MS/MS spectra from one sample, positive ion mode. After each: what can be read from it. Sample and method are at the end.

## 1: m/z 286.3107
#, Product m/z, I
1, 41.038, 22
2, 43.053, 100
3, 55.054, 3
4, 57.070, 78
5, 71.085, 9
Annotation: The ion is C18H40NO+. Observed at 4.8 min.
Peaks: 41.038 C3H5+; 43.053 C3H7+; 57.070 C4H9+; 71.085 C5H11+

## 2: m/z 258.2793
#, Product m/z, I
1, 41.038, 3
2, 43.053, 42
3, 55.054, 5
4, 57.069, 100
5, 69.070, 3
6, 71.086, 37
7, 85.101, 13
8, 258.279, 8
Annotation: The ion is C16H36NO+. Observed at 4.8 min.
Peaks: 43.053 C3H7+; 55.054 C4H7+; 57.069 C4H9+; 71.086 C5H11+; 85.101 C6H13+; 258.279 C16H36NO+ precursor

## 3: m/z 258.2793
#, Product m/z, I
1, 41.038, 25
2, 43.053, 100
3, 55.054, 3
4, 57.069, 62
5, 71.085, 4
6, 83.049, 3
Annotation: The ion is C16H36NO+. Observed at 4.8 min.
Peaks: 41.038 C3H5+; 43.053 C3H7+; 57.069 C4H9+

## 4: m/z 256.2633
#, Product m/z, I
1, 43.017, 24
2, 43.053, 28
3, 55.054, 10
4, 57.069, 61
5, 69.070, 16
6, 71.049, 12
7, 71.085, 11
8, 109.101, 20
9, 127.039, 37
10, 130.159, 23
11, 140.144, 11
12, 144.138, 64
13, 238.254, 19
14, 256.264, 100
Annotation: Ion C16H34NO+, likely [M+H]+ of C16H33NO; structure open. Observed at 4.8 min.
Peaks: 43.017 C2H3O+; 43.053 C3H7+; 55.054 C4H7+; 57.069 C4H9+; 69.070 C5H9+; 71.049 C4H7O+; 71.085 C5H11+; 109.101 C8H13+; 130.159 C8H20N+; 140.144 C9H18N+; 144.138 C8H18NO+; 238.254 C16H32N+; 256.264 C16H34NO+ precursor

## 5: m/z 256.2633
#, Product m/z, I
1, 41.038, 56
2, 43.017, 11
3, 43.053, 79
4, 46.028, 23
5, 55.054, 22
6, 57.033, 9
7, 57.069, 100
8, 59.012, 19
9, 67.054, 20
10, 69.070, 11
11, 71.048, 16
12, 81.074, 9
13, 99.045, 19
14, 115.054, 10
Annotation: Ion C16H34NO+, likely [M+H]+ of C16H33NO; structure open. Observed at 4.8 min.
Peaks: 41.038 C3H5+; 43.017 C2H3O+; 43.053 C3H7+; 46.028 CH4NO+; 55.054 C4H7+; 57.033 C3H5O+; 57.069 C4H9+; 67.054 C5H7+; 69.070 C5H9+; 71.048 C4H7O+

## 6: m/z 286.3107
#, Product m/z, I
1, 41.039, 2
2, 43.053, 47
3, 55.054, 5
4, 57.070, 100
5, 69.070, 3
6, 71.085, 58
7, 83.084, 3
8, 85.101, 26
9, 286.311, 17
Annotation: The ion is C18H40NO+. Observed at 4.8 min.
Peaks: 43.053 C3H7+; 55.054 C4H7+; 57.070 C4H9+; 71.085 C5H11+; 85.101 C6H13+; 286.311 C18H40NO+ precursor

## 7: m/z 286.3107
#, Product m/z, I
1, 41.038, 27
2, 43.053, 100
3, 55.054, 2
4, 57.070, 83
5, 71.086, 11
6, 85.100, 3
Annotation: The ion is C18H40NO+. Observed at 4.8 min.
Peaks: 41.038 C3H5+; 43.053 C3H7+; 57.070 C4H9+; 71.086 C5H11+

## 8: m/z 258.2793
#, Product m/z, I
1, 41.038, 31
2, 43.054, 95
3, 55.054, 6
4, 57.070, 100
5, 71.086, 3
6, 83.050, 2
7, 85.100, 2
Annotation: The ion is C16H36NO+. Observed at 4.8 min.
Peaks: 41.038 C3H5+; 43.054 C3H7+; 55.054 C4H7+; 57.070 C4H9+

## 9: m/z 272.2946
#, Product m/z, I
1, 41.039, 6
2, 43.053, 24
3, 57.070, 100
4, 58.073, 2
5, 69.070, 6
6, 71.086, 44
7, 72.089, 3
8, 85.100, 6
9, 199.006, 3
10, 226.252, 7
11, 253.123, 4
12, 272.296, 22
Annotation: The ion is C17H38NO+. Observed at 4.9 min.
Peaks: 41.039 C3H5+; 43.053 C3H7+; 57.070 C4H9+; 69.070 C5H9+; 71.086 C5H11+; 85.100 C6H13+; 226.252 C15H32N+; 272.296 C17H38NO+ precursor

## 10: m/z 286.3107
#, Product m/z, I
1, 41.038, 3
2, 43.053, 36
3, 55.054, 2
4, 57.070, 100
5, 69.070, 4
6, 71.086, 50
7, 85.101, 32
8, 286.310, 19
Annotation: The ion is C18H40NO+. Observed at 4.9 min.
Peaks: 43.053 C3H7+; 57.070 C4H9+; 69.070 C5H9+; 71.086 C5H11+; 85.101 C6H13+; 286.310 C18H40NO+ precursor

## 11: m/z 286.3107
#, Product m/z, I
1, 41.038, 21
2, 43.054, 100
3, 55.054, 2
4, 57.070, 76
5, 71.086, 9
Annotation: The ion is C18H40NO+. Observed at 4.9 min.
Peaks: 41.038 C3H5+; 43.054 C3H7+; 57.070 C4H9+; 71.086 C5H11+

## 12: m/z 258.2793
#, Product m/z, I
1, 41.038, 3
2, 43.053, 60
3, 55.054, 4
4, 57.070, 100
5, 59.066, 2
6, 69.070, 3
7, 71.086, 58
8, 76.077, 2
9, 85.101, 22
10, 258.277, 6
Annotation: The ion is C16H36NO+. Observed at 4.9 min.
Peaks: 43.053 C3H7+; 57.070 C4H9+; 71.086 C5H11+; 85.101 C6H13+; 258.277 C16H36NO+ precursor

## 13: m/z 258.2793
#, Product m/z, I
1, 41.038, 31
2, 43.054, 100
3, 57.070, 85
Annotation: The ion is C16H36NO+. Observed at 4.9 min.
Peaks: 41.038 C3H5+; 43.054 C3H7+; 57.070 C4H9+

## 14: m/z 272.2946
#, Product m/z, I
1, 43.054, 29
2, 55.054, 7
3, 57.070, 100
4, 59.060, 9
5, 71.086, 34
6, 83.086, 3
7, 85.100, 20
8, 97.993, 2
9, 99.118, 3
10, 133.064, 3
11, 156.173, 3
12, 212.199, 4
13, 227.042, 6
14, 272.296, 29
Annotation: The ion is C17H38NO+. Observed at 4.9 min.
Peaks: 43.054 C3H7+; 55.054 C4H7+; 57.070 C4H9+; 71.086 C5H11+; 85.100 C6H13+; 272.296 C17H38NO+ precursor

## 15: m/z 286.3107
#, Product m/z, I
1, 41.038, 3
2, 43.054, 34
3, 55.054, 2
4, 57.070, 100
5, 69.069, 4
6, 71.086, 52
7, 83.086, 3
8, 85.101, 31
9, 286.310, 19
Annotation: The ion is C18H40NO+. Observed at 4.9 min.
Peaks: 43.054 C3H7+; 57.070 C4H9+; 71.086 C5H11+; 85.101 C6H13+; 286.310 C18H40NO+ precursor

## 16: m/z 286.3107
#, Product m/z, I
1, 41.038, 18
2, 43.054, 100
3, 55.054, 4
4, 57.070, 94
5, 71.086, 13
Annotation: The ion is C18H40NO+. Observed at 4.9 min.
Peaks: 41.038 C3H5+; 43.054 C3H7+; 57.070 C4H9+; 71.086 C5H11+

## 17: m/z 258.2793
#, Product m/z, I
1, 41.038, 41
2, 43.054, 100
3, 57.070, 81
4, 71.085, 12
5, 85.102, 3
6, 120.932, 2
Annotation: The ion is C16H36NO+. Observed at 4.9 min.
Peaks: 41.038 C3H5+; 43.054 C3H7+; 57.070 C4H9+; 71.085 C5H11+

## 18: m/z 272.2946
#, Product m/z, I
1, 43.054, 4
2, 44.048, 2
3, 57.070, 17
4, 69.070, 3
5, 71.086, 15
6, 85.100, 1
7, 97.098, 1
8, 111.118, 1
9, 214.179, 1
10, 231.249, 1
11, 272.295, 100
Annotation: The ion is C17H38NO+. Observed at 4.9 min.
Peaks: 43.054 C3H7+; 57.070 C4H9+; 69.070 C5H9+; 71.086 C5H11+; 85.100 C6H13+; 111.118 C8H15+; 272.295 C17H38NO+ precursor

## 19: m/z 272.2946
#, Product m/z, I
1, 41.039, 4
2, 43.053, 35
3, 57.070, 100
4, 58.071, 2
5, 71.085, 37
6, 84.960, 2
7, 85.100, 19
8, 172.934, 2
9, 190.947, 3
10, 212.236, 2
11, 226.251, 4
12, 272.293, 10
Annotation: The ion is C17H38NO+. Observed at 4.9 min.
Peaks: 41.039 C3H5+; 43.053 C3H7+; 57.070 C4H9+; 71.085 C5H11+; 85.100 C6H13+; 272.293 C17H38NO+ precursor

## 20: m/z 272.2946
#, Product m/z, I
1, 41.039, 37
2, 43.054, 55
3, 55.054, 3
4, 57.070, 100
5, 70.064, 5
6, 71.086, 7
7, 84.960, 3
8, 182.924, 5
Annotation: The ion is C17H38NO+. Observed at 4.9 min.
Peaks: 41.039 C3H5+; 43.054 C3H7+; 57.070 C4H9+; 70.064 C4H8N+; 71.086 C5H11+

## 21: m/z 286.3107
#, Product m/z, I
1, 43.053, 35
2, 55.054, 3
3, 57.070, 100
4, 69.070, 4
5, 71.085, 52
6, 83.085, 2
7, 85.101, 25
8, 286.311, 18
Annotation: The ion is C18H40NO+. Observed at 4.9 min.
Peaks: 43.053 C3H7+; 57.070 C4H9+; 71.085 C5H11+; 85.101 C6H13+; 286.311 C18H40NO+ precursor

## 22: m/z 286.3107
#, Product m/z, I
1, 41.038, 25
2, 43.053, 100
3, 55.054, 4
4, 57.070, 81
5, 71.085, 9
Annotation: The ion is C18H40NO+. Observed at 4.9 min.
Peaks: 41.038 C3H5+; 43.053 C3H7+; 55.054 C4H7+; 57.070 C4H9+; 71.085 C5H11+

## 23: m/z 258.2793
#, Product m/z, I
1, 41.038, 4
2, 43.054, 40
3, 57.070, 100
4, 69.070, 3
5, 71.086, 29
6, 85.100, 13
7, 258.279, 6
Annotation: The ion is C16H36NO+. Observed at 4.9 min.
Peaks: 43.054 C3H7+; 57.070 C4H9+; 71.086 C5H11+; 85.100 C6H13+; 258.279 C16H36NO+ precursor

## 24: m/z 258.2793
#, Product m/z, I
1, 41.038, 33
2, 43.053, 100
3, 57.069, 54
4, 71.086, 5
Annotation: The ion is C16H36NO+. Observed at 4.9 min.
Peaks: 41.038 C3H5+; 43.053 C3H7+; 57.069 C4H9+; 71.086 C5H11+

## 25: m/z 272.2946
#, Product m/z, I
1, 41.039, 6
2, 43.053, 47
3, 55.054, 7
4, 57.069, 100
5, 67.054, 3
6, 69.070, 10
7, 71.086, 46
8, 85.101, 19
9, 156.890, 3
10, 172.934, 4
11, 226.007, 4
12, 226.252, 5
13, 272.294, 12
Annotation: The ion is C17H38NO+. Observed at 4.9 min.
Peaks: 41.039 C3H5+; 43.053 C3H7+; 55.054 C4H7+; 57.069 C4H9+; 69.070 C5H9+; 71.086 C5H11+; 85.101 C6H13+; 226.252 C15H32N+; 272.294 C17H38NO+ precursor

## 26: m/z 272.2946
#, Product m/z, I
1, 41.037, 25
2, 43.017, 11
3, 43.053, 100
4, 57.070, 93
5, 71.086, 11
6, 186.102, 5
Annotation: The ion is C17H38NO+. Observed at 4.9 min.
Peaks: 43.017 C2H3O+; 43.053 C3H7+; 57.070 C4H9+; 71.086 C5H11+

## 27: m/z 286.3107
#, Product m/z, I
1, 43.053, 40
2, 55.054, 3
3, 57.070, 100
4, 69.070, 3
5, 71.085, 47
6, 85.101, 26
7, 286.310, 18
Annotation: The ion is C18H40NO+. Observed at 5.0 min.
Peaks: 43.053 C3H7+; 57.070 C4H9+; 71.085 C5H11+; 85.101 C6H13+; 286.310 C18H40NO+ precursor

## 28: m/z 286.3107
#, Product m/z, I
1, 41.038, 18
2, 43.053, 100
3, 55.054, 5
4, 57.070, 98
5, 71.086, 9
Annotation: The ion is C18H40NO+. Observed at 5.0 min.
Peaks: 41.038 C3H5+; 43.053 C3H7+; 55.054 C4H7+; 57.070 C4H9+; 71.086 C5H11+

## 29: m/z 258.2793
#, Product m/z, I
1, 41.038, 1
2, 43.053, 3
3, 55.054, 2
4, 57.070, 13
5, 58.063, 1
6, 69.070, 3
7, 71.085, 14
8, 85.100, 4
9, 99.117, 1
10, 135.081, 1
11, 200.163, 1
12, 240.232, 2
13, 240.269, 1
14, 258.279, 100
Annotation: The ion is C16H36NO+. Observed at 5.0 min.
Peaks: 41.038 C3H5+; 43.053 C3H7+; 55.054 C4H7+; 57.070 C4H9+; 69.070 C5H9+; 71.085 C5H11+; 85.100 C6H13+; 99.117 C7H15+; 240.269 C16H34N+; 258.279 C16H36NO+ precursor

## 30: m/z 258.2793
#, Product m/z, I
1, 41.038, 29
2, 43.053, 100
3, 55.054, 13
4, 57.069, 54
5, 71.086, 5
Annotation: The ion is C16H36NO+. Observed at 5.0 min.
Peaks: 41.038 C3H5+; 43.053 C3H7+; 55.054 C4H7+; 57.069 C4H9+; 71.086 C5H11+

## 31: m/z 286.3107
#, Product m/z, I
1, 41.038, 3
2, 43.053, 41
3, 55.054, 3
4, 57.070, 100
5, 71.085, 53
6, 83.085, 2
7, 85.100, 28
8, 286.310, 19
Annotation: The ion is C18H40NO+. Observed at 5.0 min.
Peaks: 43.053 C3H7+; 57.070 C4H9+; 71.085 C5H11+; 85.100 C6H13+; 286.310 C18H40NO+ precursor

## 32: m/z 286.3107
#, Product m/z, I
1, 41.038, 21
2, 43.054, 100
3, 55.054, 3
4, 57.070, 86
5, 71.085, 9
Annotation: The ion is C18H40NO+. Observed at 5.0 min.
Peaks: 41.038 C3H5+; 43.054 C3H7+; 57.070 C4H9+; 71.085 C5H11+

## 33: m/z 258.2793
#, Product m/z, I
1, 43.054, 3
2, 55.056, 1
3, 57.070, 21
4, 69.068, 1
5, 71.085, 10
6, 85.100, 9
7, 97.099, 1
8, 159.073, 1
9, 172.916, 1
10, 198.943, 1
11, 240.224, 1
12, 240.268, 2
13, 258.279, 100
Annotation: Ion C16H36NO+, likely [M+H]+ of C16H35NO; structure open. Observed at 5.0 min.
Peaks: 43.054 C3H7+; 57.070 C4H9+; 71.085 C5H11+; 85.100 C6H13+; 240.268 C16H34N+; 258.279 C16H36NO+ precursor

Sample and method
Species: Phaeobacter piscinae
Mass spectrometer: 6540 Q-TOF LC/MS
Sample metadata: time: 72 h; strain: S26; genotype: tdaB deletion mutant; genome: PRJNA266107
Title: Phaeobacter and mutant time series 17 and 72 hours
